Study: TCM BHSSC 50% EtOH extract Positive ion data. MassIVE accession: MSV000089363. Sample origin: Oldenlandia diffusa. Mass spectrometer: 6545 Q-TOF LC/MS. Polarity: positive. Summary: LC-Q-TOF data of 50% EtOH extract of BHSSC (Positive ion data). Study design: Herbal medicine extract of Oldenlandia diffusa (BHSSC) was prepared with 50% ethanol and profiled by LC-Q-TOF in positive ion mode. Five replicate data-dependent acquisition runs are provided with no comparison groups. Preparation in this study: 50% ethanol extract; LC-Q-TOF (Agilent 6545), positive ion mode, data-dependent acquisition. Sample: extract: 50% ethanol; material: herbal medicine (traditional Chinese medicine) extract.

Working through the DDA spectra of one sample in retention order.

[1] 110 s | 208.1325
102.041 5, 102.940 9, 103.053 20 C8H7+ (C4H11NO2 lost), 104.028 6, 104.059 5, 105.052 12, 106.065 18 C7H8N+ (C5H10O2 lost), 107.072 100, 108.056 7, 115.052 4, 117.041 4, 118.041 9, 118.064 14 C8H8N+ (C4H10O2 lost), 119.050 4, 122.096 5 C8H12N+ (C4H6O2 lost), 129.068 3, 130.036 24, 134.003 3, 134.093 10, 169.013 7
Interpretation: Composition C12H18NO2+; not identified further. (p = 0.98)

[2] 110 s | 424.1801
105.069 11 C8H9+, 107.049 43 C7H7O+, 109.027 11 C6H5O2+, 120.078 8, 121.065 60 C8H9O+, 125.023 12 C6H5O3+, 127.037 9 C6H7O3+, 128.995 12, 130.087 21, 131.048 44 C9H7O+, 132.057 22, 147.044 23 C9H7O2+, 149.059 100 C9H9O2+, 153.088 16, 159.044 35 C10H7O2+, 161.081 9 C7H13O4+, 176.042 14, 177.055 80 C10H9O3+, 191.070 39 C11H11O3+, 209.079 36 C11H13O4+, 260.085 8, 304.129 8
Interpretation: Composition C17H30NO11+; not identified further. (p = 0.98)

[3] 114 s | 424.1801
100.074 6, 105.070 10 C8H9+, 107.081 8, 117.068 9, 121.064 50 C8H9O+, 125.023 10 C6H5O3+, 131.047 12 C9H7O+, 141.055 9 C7H9O3+, 143.014 8, 146.064 6, 147.044 16 C9H7O2+, 149.059 100 C9H9O2+, 156.075 7, 159.043 18 C10H7O2+, 165.090 8 C10H13O2+, 167.068 14, 177.054 48 C10H9O3+, 189.056 10, 191.070 23 C11H11O3+, 195.066 15 C10H11O4+, 201.971 8, 209.080 14 C11H13O4+
Interpretation: Ion C17H30NO11+, likely [M+NH4]+ of C17H26O11; structure open. Likely class: Prenol lipids. (p = 0.98).
Candidates for C17H26O11 [M+NH4]+, with the chance of each: Ipolamiide, COC(=O)C1=COC(OC2OC(CO)C(O)C(O)C2O)C2C(C)(O)CCC12O 6% | Splendoside, COC(=O)C1=COC(OC2OC(CO)C(O)C(O)C2O)C2C1CCC2(O)CO 5% | 10-Hydroxyloganin, COC(=O)C1=COC(OC2OC(CO)C(O)C(O)C2O)C2C1CC(O)C2CO 4% | other 85%

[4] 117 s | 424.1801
103.054 35 C8H7+, 105.069 16 C8H9+, 107.049 52 C7H7O+, 120.063 14, 121.065 100 C8H9O+, 122.975 14, 125.021 19, 127.037 15, 131.047 20, 132.079 27, 133.077 13, 144.998 14 CH5O8+, 149.059 92 C9H9O2+, 151.075 27 C9H11O2+, 159.043 49 C10H7O2+, 168.076 13, 171.979 13, 177.053 89 C10H9O3+, 189.077 27, 191.069 15 C11H11O3+, 209.080 34 C11H13O4+, 217.017 15 C4H9O10+
Interpretation: Composition C17H30NO11+; not identified further. Likely class: Prenol lipids. (p = 0.99)

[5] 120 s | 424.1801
101.020 20, 107.049 37 C7H7O+, 119.049 14 C8H7O+, 121.064 100 C8H9O+, 123.045 18 C7H7O2+, 131.047 56 C9H7O+, 133.065 16 C9H9O+, 135.042 12, 139.037 25 C7H7O3+, 145.051 24, 147.042 43 C9H7O2+, 149.059 73 C9H9O2+, 157.100 19 C12H13+, 159.043 38 C10H7O2+, 159.947 15, 177.053 91 C10H9O3+, 191.070 62 C11H11O3+, 195.065 20 C10H11O4+, 209.079 36 C11H13O4+, 214.108 16 C10H16NO4+, 225.990 16, 271.055 20
Interpretation: Composition C17H30NO11+; not identified further. Likely class: Prenol lipids. (p = 0.98)

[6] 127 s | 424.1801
103.052 27 C8H7+, 107.046 18, 115.000 10, 118.026 8, 119.050 17, 121.064 37 C8H9O+, 123.078 16, 128.068 17, 131.050 8, 133.065 11 C9H9O+, 141.053 12 C7H9O3+, 147.044 20 C9H7O2+, 149.059 100 C9H9O2+, 159.043 38 C10H7O2+, 177.053 73 C10H9O3+, 179.071 12 C10H11O3+, 187.006 9, 189.054 21 C11H9O3+, 191.070 54 C11H11O3+, 195.065 14 C10H11O4+, 209.080 21 C11H13O4+, 227.089 10 C11H15O5+ (C6H15NO6 lost)
Interpretation: Ion C17H30NO11+, likely [M+NH4]+ of C17H26O11; structure open. (p = 0.96).
Candidates for C17H26O11 [M+NH4]+, with the chance of each: COC(=O)C1=COC(OC2OC(CO)C(O)C(O)C2O)C2C(CO)CC(O)C12 6% | Splendoside, COC(=O)C1=COC(OC2OC(CO)C(O)C(O)C2O)C2C1CCC2(O)CO 4% | 10-Hydroxyloganin, COC(=O)C1=COC(OC2OC(CO)C(O)C(O)C2O)C2C1CC(O)C2CO 3% | COC(=O)C1=COC(OCC(O)C(O)C(O)C(O)C=O)C2C1CC(O)C2CO 3% | Ipolamiide, COC(=O)C1=COC(OC2OC(CO)C(O)C(O)C2O)C2C(C)(O)CCC12O 3% | other 81%

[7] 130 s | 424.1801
103.054 11 C8H7+, 107.049 41 C7H7O+, 121.064 53 C8H9O+, 127.038 12 C6H7O3+, 131.049 15 C9H7O+, 136.060 7, 147.040 7, 147.061 8, 149.060 100 C9H9O2+, 159.043 26 C10H7O2+, 163.075 15 C10H11O2+, 175.071 8, 177.053 55 C10H9O3+, 191.069 42 C11H11O3+, 195.065 22 C10H11O4+, 201.003 9 C7H5O7+, 207.062 7, 209.082 18, 227.091 14 C11H15O5+ (C6H15NO6 lost), 243.989 9, 263.071 7, 273.003 8
Interpretation: Ion C17H30NO11+, likely [M+NH4]+ of C17H26O11; structure open. (p = 0.99).
Candidates for C17H26O11 [M+NH4]+, with the chance of each: Ipolamiide, COC(=O)C1=COC(OC2OC(CO)C(O)C(O)C2O)C2C(C)(O)CCC12O 6% | Shanzhiside methyl ester, COC(=O)C1=COC(OC2OC(CO)C(O)C(O)C2O)C2C1C(O)CC2(C)O 4% | COC(=O)C1=COC(OC2OC(CO)C(O)C(O)C2O)C2C(CO)CC(O)C12 4% | other 86%

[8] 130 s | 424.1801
103.053 36 C8H7+, 105.069 10 C8H9+, 107.048 9 C7H7O+, 109.026 7, 112.992 5, 119.049 7 C8H7O+, 121.064 27 C8H9O+, 123.040 6, 124.047 5, 131.047 30, 135.042 5, 147.044 8 C9H7O2+, 149.059 100 C9H9O2+, 151.038 10 C8H7O3+, 159.043 56 C10H7O2+, 163.036 8, 177.054 57 C10H9O3+, 188.009 5, 191.070 26 C11H11O3+, 205.020 5, 208.106 4, 209.081 34 C11H13O4+
Interpretation: Ion C17H30NO11+, likely [M+NH4]+ of C17H26O11; structure open. (p = 0.94)

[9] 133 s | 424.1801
107.049 11 C7H7O+, 109.029 7 C6H5O2+, 121.065 34 C8H9O+, 125.057 7, 131.048 32 C9H7O+, 147.043 8 C9H7O2+, 149.008 6 C4H5O6+, 149.059 100 C9H9O2+, 151.076 5 C9H11O2+, 159.043 44 C10H7O2+, 172.074 6 C11H10NO+, 176.049 7, 177.053 79 C10H9O3+, 181.105 6 C7H17O5+, 181.963 15, 189.053 10 C11H9O3+, 191.070 39 C11H11O3+, 195.062 11, 209.079 8 C11H13O4+, 215.142 10 C15H19O+, 227.088 5, 248.129 5 C14H18NO3+ (C3H12O8 lost)
Interpretation: Ion C17H30NO11+, likely [M+NH4]+ of C17H26O11; structure open. Likely class: Prenol lipids. (p = 0.96)

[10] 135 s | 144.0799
101.037 11 C8H5+ (C2H5N lost), 103.053 8 C8H7+ (C2H3N lost), 115.053 100 C9H7+ (CH3N lost), 116.058 17, 117.057 42, 127.052 5 C10H7+ (NH3 lost), 128.048 6 C9H6N+ (CH4 lost), 142.061 4
Interpretation: Composition C10H10N+; not identified further. (p = 1.00)

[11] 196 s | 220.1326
103.052 34, 105.032 22 C7H5O+ (C6H13NO lost), 117.059 17, 118.040 7, 118.064 10 C8H8N+ (C5H10O2 lost), 119.073 18, 120.080 100 C8H10N+ (C5H8O2 lost), 135.102 7, 148.111 16 C10H14N+ from *c1ccc(NCC(=C)C)cc1, 178.126 7, 204.135 10
Interpretation: [M+H]+ of C13H17NO2: alminoprofen, C=C(C)CNc1ccc(C(C)C(=O)O)cc1. Likely class: Phenylpropanoic acids. (p = 0.95).
Candidates for C13H17NO2 [M+H]+, with the chance of each: alminoprofen, C=C(C)CNc1ccc(C(C)C(=O)O)cc1 95% | other 5%

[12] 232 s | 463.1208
106.028 12, 109.029 38 C6H5O2+, 143.085 11 C11H11+, 151.075 12 C9H11O2+, 166.122 10, 248.105 11, 258.092 15, 267.112 11, 271.059 10 C15H11O5+ (C7H12O6 lost), 283.060 23 C16H11O5+ (C6H12O6 lost), 301.068 28 C16H13O6+ (C6H10O5 lost), 313.069 100 C17H13O6+ (C5H10O5 lost), 323.050 9, 324.063 14, 325.069 22 C18H13O6+ (C4H10O5 lost), 327.085 19 C18H15O6+ (C4H8O5 lost), 339.085 53 C19H15O6+ (C3H8O5 lost), 343.080 53 C18H15O7+ (C4H8O4 lost), 363.086 11 C21H15O6+ (CH8O5 lost), 367.082 17 C20H15O7+ (C2H8O4 lost), 379.082 12 C21H15O7+ (CH8O4 lost), 381.090 9
Interpretation: Composition C22H23O11+; not identified further. (p = 0.93)

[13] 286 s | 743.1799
119.048 11 C8H7O+, 147.043 100 C9H7O2+, 165.055 11 C9H9O3+, 177.053 3, 193.048 6 C10H9O4+, 193.082 3, 201.033 5, 237.052 6, 255.102 3, 287.211 3, 303.049 25 C15H11O7+, 399.288 3, 433.207 3, 503.129 4
Interpretation: Ion C35H35O18+, likely [M+H]+ of C35H34O18; structure open. (p = 0.93)

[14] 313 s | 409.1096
104.105 46, 105.069 27 C8H9+, 123.004 19 C4H4NaO3+, 133.097 24, 135.079 31, 145.029 100 C9H5O2+, 145.097 29, 146.103 42, 152.041 68, 153.088 36 C7H14NaO2+, 165.035 16, 174.980 28, 175.094 34, 177.053 42, 184.969 26 C4H2NaO7+, 188.042 53, 189.053 35 C11H9O3+, 199.026 19, 207.065 21 C11H11O4+, 247.036 31, 291.151 42, 365.193 19
Interpretation: Composition C17H22NaO10+; not identified further. Another ion of the same compound would help confirm this. (p = 0.94)

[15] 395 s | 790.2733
123.044 26 C7H7O2+, 131.035 9 C5H7O4+, 139.110 11, 147.045 50 C9H7O2+, 161.059 10 C10H9O2+, 165.054 4, 175.039 100 C10H7O3+, 177.053 7 C10H9O3+, 189.053 63 C11H9O3+, 193.049 20 C10H9O4+, 205.125 8, 207.064 60 C11H11O4+, 223.058 12 C11H11O5+, 224.118 8, 225.079 12, 247.077 13, 353.103 7, 355.166 5 C25H23O2+, 381.218 8 C28H29O+, 399.102 16 C28H15O3+, 440.259 7
Interpretation: Ion C34H48NO20+, likely [M+NH4]+ of C34H44O20; structure open. (p = 0.94)

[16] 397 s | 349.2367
101.058 29 C5H9O2+, 105.071 65, 107.049 26 C7H7O+, 107.085 52 C8H11+, 109.062 81, 117.069 75 C9H9+, 119.084 100 C9H11+, 121.065 32 C8H9O+, 125.061 31, 130.077 45, 133.049 15 C5H9O4+, 133.065 15 C9H9O+, 133.103 36, 137.058 19 C8H9O2+, 143.085 23 C11H11+, 145.101 90 C11H13+, 147.081 55 C10H11O+, 159.122 25, 160.087 37, 171.118 17, 205.090 23, 209.135 42
Interpretation: Composition C21H33O4+; not identified further. (p = 0.95).
Candidates for C21H32O4 [M+H]+, with the chance of each: C=C(C(=O)OC)C1CCC2(C)OC2CCC(C)=CCCC2(C)OC2C1 10% | 17,20,21-Trihydroxypregn-4-en-3-one, CC12CCC(=O)C=C1CCC1C2CCC2(C)C1CCC2(O)C(O)CO 10% | other 80%

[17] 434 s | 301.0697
105.034 32 C7H5O+ (C9H8O5 lost), 105.069 22 C8H9+ (C8H4O6 lost), 119.049 28 C8H7O+ (C8H6O5 lost), 123.985 16, 129.070 74 C10H9+ (C6H4O6 lost), 137.022 19 C7H5O3+ (C9H8O3 lost), 139.053 18 C11H7+ (C5H6O6 lost), 141.066 33, 143.068 24, 143.081 16, 157.027 69, 167.049 83 C12H7O+ (C4H6O5 lost), 169.099 22, 180.975 20, 185.133 17, 201.126 19, 212.044 35, 213.053 75 C13H9O3+ (C3H4O3 lost), 216.040 16, 223.039 24, 238.080 32, 269.042 100 C15H9O5+ (CH4O lost)
Interpretation: Composition C16H13O6+; not identified further. (p = 0.96)

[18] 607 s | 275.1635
105.070 100 C8H9+ (C9H14O3 lost), 107.050 16 C7H7O+ (C10H16O2 lost), 107.085 14 C8H11+ (C9H12O3 lost), 109.874 6, 117.070 17 C9H9+ (C8H14O3 lost), 118.075 9, 119.084 52 C9H11+ (C8H12O3 lost), 121.065 6 C8H9O+ (C9H14O2 lost), 128.060 7, 129.068 8 C10H9+ (C7H14O3 lost), 131.085 10 C10H11+ (C7H12O3 lost), 133.100 12, 135.115 6 C10H15+ (C7H8O3 lost), 137.060 8 C8H9O2+ (C9H14O lost), 146.074 6, 146.111 5, 151.038 70 C8H7O3+ (C9H16 lost), 159.078 6, 159.115 5 C12H15+ (C5H8O3 lost), 161.099 5, 173.132 6 C13H17+ (C4H6O3 lost), 183.069 5
Interpretation: Composition C17H23O3+; not identified further. (p = 1.00)

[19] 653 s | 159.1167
105.069 14 C8H9+ (C4H6 lost), 115.054 100 C9H7+ (C3H8 lost), 116.063 10, 117.059 17, 126.045 9, 127.053 62, 128.061 54, 129.070 48 C10H9+ (C2H6 lost)
Interpretation: Composition C12H15+; not identified further. (p = 1.00)

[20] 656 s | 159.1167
105.069 7 C8H9+ (C4H6 lost), 115.054 100 C9H7+ (C3H8 lost), 127.052 11, 128.061 47, 129.044 8, 129.070 38 C10H9+ (C2H6 lost)
Interpretation: Composition C12H15+; not identified further. (p = 1.00)

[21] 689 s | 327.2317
105.069 24 C8H9+, 107.048 22 C7H7O+, 107.085 100 C8H11+, 109.101 18 C8H13+, 116.063 17, 117.070 19 C9H9+, 119.084 33 C9H11+, 128.061 80, 132.093 22, 133.100 61, 136.040 22, 141.070 15 C11H9+ (C11H22O2 lost), 145.064 19 C10H9O+ (C12H22O lost), 145.101 61 C11H13+ (C11H18O2 lost), 147.078 20, 152.062 33, 155.088 20, 157.099 30, 172.117 15, 173.128 15, 183.115 28 C14H15+ (C8H16O2 lost), 197.128 22
Interpretation: Composition C22H31O2+; not identified further. (p = 0.98).
Candidates for C22H30O2 [M+H]+, with the chance of each: 3b-Hydroxydesogestrel, C#CC1(O)CCC2C3CCC4=CC(O)CCC4C3C(=C)CC21CC 15% | Anordiol, C#CC1(O)CC2CCC3C(CCC4(C)C3CCC4(O)C#C)C2(C)C1 3% | other 82%

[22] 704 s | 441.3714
105.070 49 C8H9+, 107.085 54 C8H11+, 109.101 47 C8H13+, 117.071 18, 119.085 75 C9H11+, 121.101 100, 123.117 36 C9H15+, 129.070 40 C10H9+, 131.085 23 C10H11+, 133.101 45, 135.115 49 C10H15+, 145.100 39 C11H13+, 157.100 19 C12H13+, 159.115 50 C12H15+, 161.134 30, 163.147 62 C12H19+, 169.103 16, 173.131 29 C13H17+, 177.126 16 C12H17O+, 187.147 28 C14H19+, 215.182 16, 313.252 23 C22H33O+ (C8H16O lost)
Interpretation: Composition C30H49O2+; not identified further. (p = 1.00)

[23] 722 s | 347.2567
105.070 32 C8H9+, 107.085 14 C8H11+, 119.084 14 C9H11+, 131.085 13 C10H11+, 133.065 9 C9H9O+, 134.095 6, 135.079 100 C9H11O+, 135.118 8, 144.092 17, 145.102 8 C11H13+, 147.081 5 C10H11O+, 147.117 13 C11H15+, 149.096 5 C10H13O+ (C12H22O2 lost), 157.903 4, 159.116 11 C12H15+ (C10H20O3 lost), 163.097 8, 210.055 6, 245.098 4, 270.086 8
Interpretation: Composition C22H35O3+; not identified further. (p = 0.96).
Candidates for C22H38O5 [M+H-2H2O]+, with the chance of each: misoprostol, CCCCC(C)(O)CC=CC1C(O)CC(=O)C1CCCCCCC(=O)OC 30% | other 70%

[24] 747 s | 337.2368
107.085 24 C8H11+, 109.064 51 C7H9O+, 109.100 21 C8H13+, 110.104 6, 111.042 11, 111.079 21 C7H11O+, 123.044 8 C7H7O2+, 123.079 33 C8H11O+, 130.075 9, 133.063 9, 133.101 20, 148.090 6, 151.029 14, 151.076 100 C9H11O2+ (C11H22O2 lost), 157.101 6 C12H13+ (C8H20O4 lost), 193.125 4, 203.144 8 C14H19O+ (C6H14O3 lost), 210.101 8, 232.086 20, 235.168 42 C15H23O2+ (C5H10O2 lost), 251.071 11, 293.098 13
Interpretation: Composition C20H33O4+; not identified further. (p = 0.97)

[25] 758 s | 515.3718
105.071 45, 105.108 38, 107.085 35 C8H11+, 109.101 39 C8H13+, 117.070 41 C9H9+, 119.086 69 C9H11+, 123.079 74 C8H11O+, 127.076 59 C7H11O2+, 133.100 43, 135.120 41, 145.102 47 C11H13+, 146.034 30, 147.115 58 C11H15+, 154.074 47, 159.117 100 C12H15+, 187.147 56 C14H19+, 199.147 35 C15H19+, 205.159 43 C14H21O+, 225.107 43, 234.149 35, 437.283 39, 515.368 72 C32H51O5+ (precursor)
Interpretation: Composition C32H51O5+; not identified further. (p = 0.92)
